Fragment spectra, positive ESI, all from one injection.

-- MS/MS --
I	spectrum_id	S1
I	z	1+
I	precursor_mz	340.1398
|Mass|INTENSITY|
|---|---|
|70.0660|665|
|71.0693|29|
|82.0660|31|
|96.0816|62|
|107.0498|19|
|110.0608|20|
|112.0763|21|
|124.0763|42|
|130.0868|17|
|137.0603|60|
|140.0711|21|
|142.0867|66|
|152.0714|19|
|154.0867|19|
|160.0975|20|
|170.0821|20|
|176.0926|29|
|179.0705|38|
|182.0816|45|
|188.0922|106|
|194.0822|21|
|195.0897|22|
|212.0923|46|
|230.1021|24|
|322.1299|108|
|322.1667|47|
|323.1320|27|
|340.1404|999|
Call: Ion formula C16H22NO7+; adduct and structure open. (p = 0.94). RT 334 s.
Assigned peaks: 70.0660 C4H8N+; 82.0660 C5H8N+; 96.0816 C6H10N+; 124.0763 C7H10NO+; 137.0603 C8H9O2+; 142.0867 C7H12NO2+ (loss of C9H10O5); 176.0926 C7H14NO4+ (loss of C9H8O3); 179.0705 C10H11O3+ (loss of C6H11NO4); 182.0816 C9H12NO3+ (loss of C7H10O4); 188.0922 C8H14NO4+ (loss of C8H8O3); 212.0923 C10H14NO4+ (loss of C6H8O3); 322.1299 C16H20NO6+ (loss of H2O); 340.1404 C16H22NO7+ (precursor)

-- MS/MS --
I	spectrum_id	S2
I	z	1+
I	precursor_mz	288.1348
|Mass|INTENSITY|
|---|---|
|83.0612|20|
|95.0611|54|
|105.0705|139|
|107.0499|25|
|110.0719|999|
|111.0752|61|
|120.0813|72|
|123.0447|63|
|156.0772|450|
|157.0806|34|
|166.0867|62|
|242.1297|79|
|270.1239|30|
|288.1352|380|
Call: Ion formula C15H18N3O3+; adduct and structure open. (p = 0.99). RT 334 s.
Assigned peaks: 95.0611 C5H7N2+ (loss of C10H11NO3); 105.0705 C8H9+ (loss of C7H9N3O3); 110.0719 C5H8N3+ (loss of C10H10O3); 120.0813 C8H10N+ (loss of C7H8N2O3); 123.0447 C7H7O2+ (loss of C8H11N3O); 156.0772 C6H10N3O2+ (loss of C9H8O); 166.0867 C9H12NO2+ (loss of C6H6N2O); 242.1297 C14H16N3O+ (loss of CH2O2); 288.1352 C15H18N3O3+ (precursor)

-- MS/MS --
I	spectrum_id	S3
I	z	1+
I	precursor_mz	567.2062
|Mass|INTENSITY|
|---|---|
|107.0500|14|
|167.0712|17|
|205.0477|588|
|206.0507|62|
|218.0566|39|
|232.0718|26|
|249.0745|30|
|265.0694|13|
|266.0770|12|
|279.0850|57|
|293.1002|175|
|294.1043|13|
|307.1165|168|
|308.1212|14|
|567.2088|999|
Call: Likely formula C25H36O13 ([M+Na]+, ion C25H36NaO13+). (p = 0.95). RT 335 s.
Assigned peaks: 205.0477 C9H10NaO4+; 249.0745 C11H14NaO5+; 279.0850 C12H16NaO6+; 293.1002 C13H18NaO6+; 307.1165 C14H20NaO6+; 567.2088 C25H36NaO13+ (precursor)

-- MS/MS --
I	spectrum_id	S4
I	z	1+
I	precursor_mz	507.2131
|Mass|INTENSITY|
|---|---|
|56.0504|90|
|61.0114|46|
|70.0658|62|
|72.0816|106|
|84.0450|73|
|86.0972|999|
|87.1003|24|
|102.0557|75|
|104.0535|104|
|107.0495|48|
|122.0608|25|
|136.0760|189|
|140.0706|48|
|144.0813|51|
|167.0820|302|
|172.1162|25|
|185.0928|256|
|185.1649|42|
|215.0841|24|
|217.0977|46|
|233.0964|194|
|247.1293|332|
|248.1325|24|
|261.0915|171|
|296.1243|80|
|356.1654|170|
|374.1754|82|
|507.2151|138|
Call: Likely formula C20H34N4O9S ([M+H]+, ion C20H35N4O9S+). (p = 1.00). RT 335 s.
Assigned peaks: 56.0504 C3H6N+; 61.0114 C2H5S+; 70.0658 C4H8N+; 72.0816 C4H10N+; 84.0450 C4H6NO+; 86.0972 C5H12N+; 102.0557 C4H8NO2+; 104.0535 C4H10NS+; 107.0495 C7H7O+; 136.0760 C8H10NO+; 140.0706 C7H10NO2+; 144.0813 C10H10N+; 167.0820 C8H11N2O2+; 185.0928 C8H13N2O3+; 185.1649 C10H21N2O+; 217.0977 C12H13N2O2+; 233.0964 C9H17N2O3S+; 247.1293 C10H19N2O5+; 356.1654 C16H26N3O4S+ (loss of C4H9NO5); 374.1754 C16H28N3O5S+ (loss of C4H7NO4); 507.2151 C20H35N4O9S+ (precursor)

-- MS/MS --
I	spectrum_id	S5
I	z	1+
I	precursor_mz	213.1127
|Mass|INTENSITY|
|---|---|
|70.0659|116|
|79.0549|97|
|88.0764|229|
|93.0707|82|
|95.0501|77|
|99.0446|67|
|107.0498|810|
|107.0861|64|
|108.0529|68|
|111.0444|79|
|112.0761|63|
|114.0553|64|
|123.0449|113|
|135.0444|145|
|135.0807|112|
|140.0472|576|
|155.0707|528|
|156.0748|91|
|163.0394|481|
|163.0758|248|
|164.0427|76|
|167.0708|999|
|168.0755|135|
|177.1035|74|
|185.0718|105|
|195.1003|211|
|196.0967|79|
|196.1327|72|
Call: Level 4: C11H17O4+. RT 337 s.
Assigned peaks: 79.0549 C6H7+ (loss of C5H10O4); 93.0707 C7H9+ (loss of C4H8O4); 95.0501 C6H7O+ (loss of C5H10O3); 99.0446 C5H7O2+ (loss of C6H10O2); 107.0498 C7H7O+ (loss of C4H10O3); 107.0861 C8H11+ (loss of C3H6O4); 111.0444 C6H7O2+ (loss of C5H10O2); 123.0449 C7H7O2+ (loss of C4H10O2); 135.0444 C8H7O2+ (loss of C3H10O2); 135.0807 C9H11O+ (loss of C2H6O3); 140.0472 C7H8O3+•; 155.0707 C8H11O3+ (loss of C3H6O); 163.0758 C10H11O2+ (loss of CH6O2); 167.0708 C9H11O3+ (loss of C2H6O)

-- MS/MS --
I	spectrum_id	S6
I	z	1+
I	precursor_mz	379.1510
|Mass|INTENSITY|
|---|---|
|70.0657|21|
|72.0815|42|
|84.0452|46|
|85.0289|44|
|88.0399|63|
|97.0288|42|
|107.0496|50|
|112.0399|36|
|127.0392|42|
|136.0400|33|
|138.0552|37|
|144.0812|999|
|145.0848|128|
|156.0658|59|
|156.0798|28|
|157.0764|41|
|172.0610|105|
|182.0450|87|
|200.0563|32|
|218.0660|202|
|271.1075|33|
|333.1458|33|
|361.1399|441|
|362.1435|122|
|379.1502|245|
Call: Likely formula C18H22N2O7 ([M+H]+, ion C18H23N2O7+). (p = 0.96). RT 339 s.
Assigned peaks: 72.0815 C4H10N+; 84.0452 C4H6NO+; 85.0289 C4H5O2+; 88.0399 C3H6NO2+; 97.0288 C5H5O2+; 107.0496 C7H7O+; 127.0392 C6H7O3+; 144.0812 C10H10N+; 156.0658 C7H10NO3+; 157.0764 C10H9N2+; 172.0610 C7H10NO4+; 182.0450 C8H8NO4+ (loss of C10H15NO3); 379.1502 C18H23N2O7+ (precursor)
Structure candidates for C18H22N2O7 [M+H]+, most likely first: 6% O=C(CN1Cc2[nH]c3ccccc3c2CC1C(=O)O)C(O)C(O)C(O)CO (in silico); 4% O=C(O)C1Cc2c([nH]c3ccccc23)CN1CC1(O)OC(CO)C(O)C1O (in silico); 90% other

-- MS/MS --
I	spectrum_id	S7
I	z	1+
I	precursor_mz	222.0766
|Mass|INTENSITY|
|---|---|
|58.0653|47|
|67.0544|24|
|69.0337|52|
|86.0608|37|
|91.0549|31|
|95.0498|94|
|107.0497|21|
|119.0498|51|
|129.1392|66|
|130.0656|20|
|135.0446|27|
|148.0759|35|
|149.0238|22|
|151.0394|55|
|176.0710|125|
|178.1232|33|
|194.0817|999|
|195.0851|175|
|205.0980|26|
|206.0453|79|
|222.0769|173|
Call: Likely formula C11H11NO4 ([M+H]+, ion C11H12NO4+). (p = 0.85). RT 340 s.
Assigned peaks: 58.0653 C3H8N+ (loss of C8H4O4); 69.0337 C4H5O+ (loss of C7H7NO3); 95.0498 C6H7O+ (loss of C5H5NO3); 119.0498 C8H7O+ (loss of C3H5NO3); 151.0394 C8H7O3+ (loss of C3H5NO); 176.0710 C10H10NO2+ (loss of CH2O2); 194.0817 C10H12NO3+ (loss of CO); 206.0453 C10H8NO4+ (loss of CH4); 222.0769 C11H12NO4+ (precursor)

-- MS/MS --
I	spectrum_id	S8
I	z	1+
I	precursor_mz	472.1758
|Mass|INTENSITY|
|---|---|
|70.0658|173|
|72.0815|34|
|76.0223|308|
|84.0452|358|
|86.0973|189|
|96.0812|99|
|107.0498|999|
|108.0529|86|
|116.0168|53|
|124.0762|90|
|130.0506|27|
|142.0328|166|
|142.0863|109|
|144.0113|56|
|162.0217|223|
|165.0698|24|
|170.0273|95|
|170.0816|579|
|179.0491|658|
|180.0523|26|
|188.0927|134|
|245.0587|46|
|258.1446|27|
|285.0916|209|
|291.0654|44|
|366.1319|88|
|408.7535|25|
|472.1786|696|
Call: Likely formula C20H29N3O8S ([M+H]+, ion C20H30N3O8S+). (p = 0.91). RT 341 s.
Assigned peaks: 70.0658 C4H8N+; 76.0223 C2H6NS+; 84.0452 C4H6NO+; 86.0973 C5H12N+; 96.0812 C6H10N+; 107.0498 C7H7O+; 116.0168 C4H6NOS+; 124.0762 C7H10NO+; 142.0328 C6H8NOS+; 142.0863 C7H12NO2+; 144.0113 C5H6NO2S+; 170.0273 C7H8NO2S+; 170.0816 C8H12NO3+; 179.0491 C5H11N2O3S+; 188.0927 C8H14NO4+; 285.0916 C12H17N2O4S+ (loss of C8H13NO4); 291.0654 C10H15N2O6S+ (loss of C10H15NO2); 366.1319 C16H20N3O7+ (loss of C4H10OS); 472.1786 C20H30N3O8S+ (precursor)

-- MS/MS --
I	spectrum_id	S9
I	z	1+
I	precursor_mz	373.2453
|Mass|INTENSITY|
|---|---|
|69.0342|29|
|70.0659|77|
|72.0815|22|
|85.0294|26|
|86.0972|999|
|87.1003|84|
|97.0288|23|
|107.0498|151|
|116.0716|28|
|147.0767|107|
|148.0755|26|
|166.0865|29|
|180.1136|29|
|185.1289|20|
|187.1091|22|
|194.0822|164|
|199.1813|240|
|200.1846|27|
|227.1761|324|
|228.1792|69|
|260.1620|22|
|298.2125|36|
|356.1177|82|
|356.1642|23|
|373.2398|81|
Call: Likely formula C17H32N4O5 ([M+H]+, ion C17H33N4O5+). (p = 0.95). RT 341 s.
Assigned peaks: 70.0659 C4H8N+; 86.0972 C5H12N+; 107.0498 C7H7O+; 147.0767 C5H11N2O3+; 194.0822 C10H12NO3+ (loss of C7H21N3O2); 199.1813 C11H23N2O+ (loss of C6H10N2O4); 227.1761 C12H23N2O2+ (loss of C5H10N2O3)

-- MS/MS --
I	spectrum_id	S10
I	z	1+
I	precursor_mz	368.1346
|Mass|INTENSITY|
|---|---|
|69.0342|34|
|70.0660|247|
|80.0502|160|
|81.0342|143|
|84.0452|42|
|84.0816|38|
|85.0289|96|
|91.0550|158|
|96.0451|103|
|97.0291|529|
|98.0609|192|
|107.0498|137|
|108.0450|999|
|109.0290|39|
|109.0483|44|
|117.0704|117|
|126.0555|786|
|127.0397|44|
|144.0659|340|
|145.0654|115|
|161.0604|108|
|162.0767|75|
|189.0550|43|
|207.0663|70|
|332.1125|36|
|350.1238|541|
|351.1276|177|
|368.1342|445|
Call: Ion formula C17H22NO8+; adduct and structure open. (p = 0.95). RT 342 s.
Assigned peaks: 70.0660 C4H8N+; 80.0502 C5H6N+; 81.0342 C5H5O+; 84.0452 C4H6NO+; 85.0289 C4H5O2+; 91.0550 C7H7+; 96.0451 C5H6NO+; 97.0291 C5H5O2+; 98.0609 C5H8NO+; 107.0498 C7H7O+; 108.0450 C6H6NO+; 117.0704 C9H9+; 126.0555 C6H8NO2+; 127.0397 C6H7O3+; 144.0659 C6H10NO3+; 145.0654 C10H9O+; 161.0604 C10H9O2+; 162.0767 C6H12NO4+; 189.0550 C11H9O3+ (loss of C6H13NO5); 207.0663 C11H11O4+ (loss of C6H11NO4); 368.1342 C17H22NO8+ (precursor)

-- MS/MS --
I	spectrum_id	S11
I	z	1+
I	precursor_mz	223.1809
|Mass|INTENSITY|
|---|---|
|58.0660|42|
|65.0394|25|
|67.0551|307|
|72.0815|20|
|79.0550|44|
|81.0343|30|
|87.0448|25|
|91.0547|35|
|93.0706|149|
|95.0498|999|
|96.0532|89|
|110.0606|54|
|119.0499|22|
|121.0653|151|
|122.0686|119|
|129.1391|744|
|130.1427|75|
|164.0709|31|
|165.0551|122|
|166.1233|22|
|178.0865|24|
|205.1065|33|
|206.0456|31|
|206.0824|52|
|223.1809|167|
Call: Likely formula C13H22N2O ([M+H]+, ion C13H23N2O+). (p = 0.94). RT 343 s.
Assigned peaks: 58.0660 C3H8N+ (loss of C10H15NO); 67.0551 C5H7+ (loss of C8H16N2O); 79.0550 C6H7+ (loss of C7H16N2O); 93.0706 C7H9+ (loss of C6H14N2O); 95.0498 C6H7O+ (loss of C7H16N2); 110.0606 C6H8NO+ (loss of C7H15N); 121.0653 C8H9O+ (loss of C5H14N2); 129.1391 C7H17N2+ (loss of C6H6O); 223.1809 C13H23N2O+ (precursor)
Structure candidates for C13H22N2O [M+H]+, most likely first: 28% Nigragillin, CC=CC=CC(=O)N1CC(C)N(C)CC1C; 10% 1-(2,4,6-trimethylpiperazin-1-yl)hexa-2,4-dien-1-one, CC=CC=CC(=O)N1C(C)CN(C)CC1C; 62% other

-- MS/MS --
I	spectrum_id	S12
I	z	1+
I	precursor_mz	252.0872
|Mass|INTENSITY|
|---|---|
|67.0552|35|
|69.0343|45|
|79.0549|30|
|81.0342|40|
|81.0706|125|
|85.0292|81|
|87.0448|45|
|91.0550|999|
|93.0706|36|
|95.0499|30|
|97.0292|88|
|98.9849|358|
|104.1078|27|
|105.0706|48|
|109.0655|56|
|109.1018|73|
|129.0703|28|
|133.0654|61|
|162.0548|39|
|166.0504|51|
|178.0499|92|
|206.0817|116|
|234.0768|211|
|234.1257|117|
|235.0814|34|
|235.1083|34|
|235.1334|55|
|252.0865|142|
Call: Ion formula C12H14NO5+; adduct and structure open. (p = 0.99). RT 344 s.
Assigned peaks: 69.0343 C4H5O+ (loss of C8H9NO4); 81.0342 C5H5O+ (loss of C7H9NO4); 81.0706 C6H9+ (loss of C6H5NO5); 85.0292 C4H5O2+ (loss of C8H9NO3); 87.0448 C4H7O2+ (loss of C8H7NO3); 91.0550 C7H7+ (loss of C5H7NO5); 97.0292 C5H5O2+ (loss of C7H9NO3); 105.0706 C8H9+ (loss of C4H5NO5); 109.0655 C7H9O+ (loss of C5H5NO4); 133.0654 C9H9O+ (loss of C3H5NO4); 166.0504 C8H8NO3+ (loss of C4H6O2); 178.0499 C9H8NO3+ (loss of C3H6O2); 206.0817 C11H12NO3+ (loss of CH2O2); 234.0768 C12H12NO4+ (loss of H2O); 252.0865 C12H14NO5+ (precursor)

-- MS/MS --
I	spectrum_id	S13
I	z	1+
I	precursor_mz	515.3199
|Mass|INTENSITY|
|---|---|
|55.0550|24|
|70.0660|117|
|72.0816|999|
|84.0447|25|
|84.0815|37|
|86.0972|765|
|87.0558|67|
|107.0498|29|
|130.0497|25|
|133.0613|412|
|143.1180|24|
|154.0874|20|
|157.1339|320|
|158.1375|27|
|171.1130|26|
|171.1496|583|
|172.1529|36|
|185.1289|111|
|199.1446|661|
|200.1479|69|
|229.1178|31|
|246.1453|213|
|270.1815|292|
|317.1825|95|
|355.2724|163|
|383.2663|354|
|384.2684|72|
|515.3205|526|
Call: Likely formula C23H42N6O7 ([M+H]+, ion C23H43N6O7+). Likely class: Carboxylic acids and derivatives. (p = 0.98). RT 344 s.
Assigned peaks: 70.0660 C4H8N+; 72.0816 C4H10N+; 86.0972 C5H12N+; 87.0558 C3H7N2O+; 133.0613 C4H9N2O3+; 157.1339 C8H17N2O+; 171.1496 C9H19N2O+; 185.1289 C9H17N2O2+; 199.1446 C10H19N2O2+; 246.1453 C10H20N3O4+; 270.1815 C11H22N6O2+•; 355.2724 C18H35N4O3+ (loss of C5H8N2O4); 383.2663 C19H35N4O4+ (loss of C4H8N2O3); 515.3205 C23H43N6O7+ (precursor)

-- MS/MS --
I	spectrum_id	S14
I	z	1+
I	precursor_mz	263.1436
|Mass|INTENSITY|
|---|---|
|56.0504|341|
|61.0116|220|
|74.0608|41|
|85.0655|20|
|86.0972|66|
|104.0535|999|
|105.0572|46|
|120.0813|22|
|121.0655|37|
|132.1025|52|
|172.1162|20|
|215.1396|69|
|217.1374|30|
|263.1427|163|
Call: Likely formula C11H22N2O3S ([M+H]+, ion C11H23N2O3S+). (p = 0.99). RT 344 s.
Assigned peaks: 56.0504 C3H6N+; 61.0116 C2H5S+; 74.0608 C3H8NO+ (loss of C8H15NO2S); 86.0972 C5H12N+ (loss of C6H11NO3S); 104.0535 C4H10NS+ (loss of C7H13NO3); 132.1025 C6H14NO2+ (loss of C5H9NOS); 215.1396 C10H19N2O3+ (loss of CH4S); 263.1427 C11H23N2O3S+ (precursor)
Structure candidates for C11H22N2O3S [M+H]+, most likely first: 30% methionylisoleucine, CCC(C)C(NC(=O)C(N)CCSC)C(=O)O; 17% Met-Leu, CSCCC(N)C(=O)NC(CC(C)C)C(=O)O; 53% other

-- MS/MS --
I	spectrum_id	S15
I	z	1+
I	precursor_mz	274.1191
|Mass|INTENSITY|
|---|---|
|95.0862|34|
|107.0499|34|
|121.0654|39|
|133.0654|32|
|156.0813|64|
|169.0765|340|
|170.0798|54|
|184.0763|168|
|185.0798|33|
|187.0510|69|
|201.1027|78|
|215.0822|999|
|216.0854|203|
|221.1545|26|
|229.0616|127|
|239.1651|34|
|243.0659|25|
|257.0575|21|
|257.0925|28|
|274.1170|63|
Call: Likely formula C14H15N3O3 ([M+H]+, ion C14H16N3O3+). (p = 0.85). RT 345 s.
Assigned peaks: 156.0813 C11H10N+ (loss of C3H6N2O3); 169.0765 C11H9N2+ (loss of C3H7NO3); 184.0763 C12H10NO+ (loss of C2H6N2O2); 187.0510 C10H7N2O2+ (loss of C4H9NO); 201.1027 C12H13N2O+ (loss of C2H3NO2); 215.0822 C12H11N2O2+ (loss of C2H5NO); 229.0616 C12H9N2O3+ (loss of C2H7N); 274.1170 C14H16N3O3+ (precursor)
Structure candidates for C14H15N3O3 [M+H]+, most likely first: 20% NC(=O)CC1NC(C(=O)O)Cc2c1[nH]c1ccccc21 (in silico); 80% other

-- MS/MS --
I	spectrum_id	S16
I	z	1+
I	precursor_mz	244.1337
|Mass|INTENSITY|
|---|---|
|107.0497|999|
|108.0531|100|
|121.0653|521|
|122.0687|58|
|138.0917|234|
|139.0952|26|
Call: Ion formula C15H18NO2+; adduct and structure open. (p = 1.00). RT 346 s.
Assigned peaks: 107.0497 C7H7O+ (loss of C8H11NO); 121.0653 C8H9O+ (loss of C7H9NO); 138.0917 C8H12NO+ (loss of C7H6O)

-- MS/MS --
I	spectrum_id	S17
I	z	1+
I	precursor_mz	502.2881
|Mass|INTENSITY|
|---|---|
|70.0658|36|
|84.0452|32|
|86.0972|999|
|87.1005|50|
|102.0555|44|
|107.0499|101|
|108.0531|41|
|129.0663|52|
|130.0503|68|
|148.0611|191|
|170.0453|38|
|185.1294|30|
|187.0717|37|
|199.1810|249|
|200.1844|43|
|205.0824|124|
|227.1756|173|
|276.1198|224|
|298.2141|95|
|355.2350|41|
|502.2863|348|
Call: Likely formula C22H39N5O8 ([M+H]+, ion C22H40N5O8+). (p = 0.99). RT 348 s.
Assigned peaks: 86.0972 C5H12N+; 102.0555 C4H8NO2+; 107.0499 C7H7O+; 129.0663 C5H9N2O2+; 130.0503 C5H8NO3+; 148.0611 C5H10NO4+; 199.1810 C11H23N2O+; 205.0824 C7H13N2O5+; 276.1198 C10H18N3O6+; 298.2141 C15H28N3O3+; 502.2863 C22H40N5O8+ (precursor)

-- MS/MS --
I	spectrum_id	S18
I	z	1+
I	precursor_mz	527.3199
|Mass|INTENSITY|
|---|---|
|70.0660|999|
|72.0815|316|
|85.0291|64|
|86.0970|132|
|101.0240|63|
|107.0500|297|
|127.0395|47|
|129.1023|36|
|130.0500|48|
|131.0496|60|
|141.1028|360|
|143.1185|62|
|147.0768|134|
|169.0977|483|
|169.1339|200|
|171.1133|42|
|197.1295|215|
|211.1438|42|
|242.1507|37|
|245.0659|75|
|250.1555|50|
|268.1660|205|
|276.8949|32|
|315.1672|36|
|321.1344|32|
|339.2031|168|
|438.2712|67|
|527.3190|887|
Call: Likely formula C24H42N6O7 ([M+H]+, ion C24H43N6O7+). (p = 0.99). RT 348 s.
Assigned peaks: 70.0660 C4H8N+; 72.0815 C4H10N+; 85.0291 C4H5O2+; 86.0970 C5H12N+; 101.0240 C4H5O3+; 107.0500 C7H7O+; 127.0395 C6H7O3+; 130.0500 C5H8NO3+; 131.0496 C9H7O+; 141.1028 C7H13N2O+; 143.1185 C7H15N2O+; 147.0768 C5H11N2O3+; 169.0977 C8H13N2O2+; 169.1339 C9H17N2O+; 171.1133 C8H15N2O2+; 197.1295 C10H17N2O2+; 250.1555 C13H20N3O2+; 527.3190 C24H43N6O7+ (precursor)

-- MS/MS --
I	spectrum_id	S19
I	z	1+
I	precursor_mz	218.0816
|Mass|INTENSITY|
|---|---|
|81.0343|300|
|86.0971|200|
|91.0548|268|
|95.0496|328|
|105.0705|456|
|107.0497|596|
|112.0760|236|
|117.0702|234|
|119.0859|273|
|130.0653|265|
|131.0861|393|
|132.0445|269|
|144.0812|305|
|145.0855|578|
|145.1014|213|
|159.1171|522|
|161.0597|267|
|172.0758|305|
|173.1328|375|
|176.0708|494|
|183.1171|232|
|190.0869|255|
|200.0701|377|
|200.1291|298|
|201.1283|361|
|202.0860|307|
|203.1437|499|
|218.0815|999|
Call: Ion formula C12H12NO3+; adduct and structure open. This ion alone may not settle the call. (p = 0.94). RT 348 s.
Assigned peaks: 81.0343 C5H5O+ (loss of C7H7NO2); 91.0548 C7H7+ (loss of C5H5NO3); 95.0496 C6H7O+ (loss of C6H5NO2); 105.0705 C8H9+ (loss of C4H3NO3); 107.0497 C7H7O+ (loss of C5H5NO2); 117.0702 C9H9+ (loss of C3H3NO3); 119.0859 C9H11+ (loss of C3HNO3); 130.0653 C9H8N+ (loss of C3H4O3); 131.0861 C10H11+ (loss of C2HNO3); 132.0445 C8H6NO+ (loss of C4H6O2); 144.0812 C10H10N+ (loss of C2H2O3); 161.0597 C10H9O2+ (loss of C2H3NO); 172.0758 C11H10NO+ (loss of CH2O2); 176.0708 C10H10NO2+ (loss of C2H2O); 190.0869 C11H12NO2+ (loss of CO); 218.0815 C12H12NO3+ (precursor)

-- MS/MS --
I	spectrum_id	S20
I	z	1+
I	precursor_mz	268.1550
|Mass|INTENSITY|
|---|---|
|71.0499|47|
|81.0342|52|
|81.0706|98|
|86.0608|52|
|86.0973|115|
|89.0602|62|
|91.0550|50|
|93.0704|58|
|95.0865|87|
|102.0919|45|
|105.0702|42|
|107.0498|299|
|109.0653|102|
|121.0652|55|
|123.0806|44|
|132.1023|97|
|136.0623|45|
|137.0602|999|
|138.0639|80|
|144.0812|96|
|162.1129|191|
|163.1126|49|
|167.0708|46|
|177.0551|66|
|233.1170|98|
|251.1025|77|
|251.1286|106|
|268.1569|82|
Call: Ion formula C14H22NO4+; adduct and structure open. (p = 1.00). RT 349 s.
Assigned peaks: 71.0499 C4H7O+ (loss of C10H15NO3); 81.0342 C5H5O+ (loss of C9H17NO3); 81.0706 C6H9+ (loss of C8H13NO4); 86.0608 C4H8NO+ (loss of C10H14O3); 86.0973 C5H12N+ (loss of C9H10O4); 91.0550 C7H7+ (loss of C7H15NO4); 93.0704 C7H9+ (loss of C7H13NO4); 95.0865 C7H11+ (loss of C7H11NO4); 102.0919 C5H12NO+ (loss of C9H10O3); 105.0702 C8H9+ (loss of C6H13NO4); 107.0498 C7H7O+ (loss of C7H15NO3); 109.0653 C7H9O+ (loss of C7H13NO3); 121.0652 C8H9O+ (loss of C6H13NO3); 123.0806 C8H11O+ (loss of C6H11NO3); 132.1023 C6H14NO2+ (loss of C8H8O2); 137.0602 C8H9O2+ (loss of C6H13NO2); 144.0812 C10H10N+ (loss of C4H12O4); 162.1129 C7H16NO3+ (loss of C7H6O); 163.1126 C11H15O+ (loss of C3H7NO3); 167.0708 C9H11O3+ (loss of C5H11NO); 251.1286 C14H19O4+ (loss of NH3); 268.1569 C14H22NO4+ (precursor)

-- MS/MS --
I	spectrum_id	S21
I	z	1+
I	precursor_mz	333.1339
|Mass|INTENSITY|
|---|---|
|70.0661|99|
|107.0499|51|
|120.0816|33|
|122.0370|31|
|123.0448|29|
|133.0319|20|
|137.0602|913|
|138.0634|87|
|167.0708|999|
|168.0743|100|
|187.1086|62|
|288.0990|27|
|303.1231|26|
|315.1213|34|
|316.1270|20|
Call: Ion formula C18H21O6+; adduct and structure open. (p = 1.00). RT 353 s.
Assigned peaks: 107.0499 C7H7O+; 137.0602 C8H9O2+ (loss of C10H12O4); 167.0708 C9H11O3+ (loss of C9H10O3)

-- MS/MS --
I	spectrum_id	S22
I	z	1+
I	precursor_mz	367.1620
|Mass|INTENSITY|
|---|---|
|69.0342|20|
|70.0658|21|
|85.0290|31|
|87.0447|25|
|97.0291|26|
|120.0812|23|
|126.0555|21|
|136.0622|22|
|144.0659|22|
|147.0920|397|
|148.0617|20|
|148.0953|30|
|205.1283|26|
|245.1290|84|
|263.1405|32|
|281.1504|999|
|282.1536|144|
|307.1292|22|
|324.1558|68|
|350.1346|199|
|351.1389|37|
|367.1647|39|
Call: Likely formula C16H22N4O6 ([M+H]+, ion C16H23N4O6+). (p = 0.91). RT 353 s.
Assigned peaks: 147.0920 C9H11N2+; 245.1290 C14H17N2O2+ (loss of C2H6N2O4); 281.1504 C14H21N2O4+ (loss of C2H2N2O2); 367.1647 C16H23N4O6+ (precursor)

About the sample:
Source: Cyrtopodium glutiniferum
Instrument: Q Exactive Plus
Preparation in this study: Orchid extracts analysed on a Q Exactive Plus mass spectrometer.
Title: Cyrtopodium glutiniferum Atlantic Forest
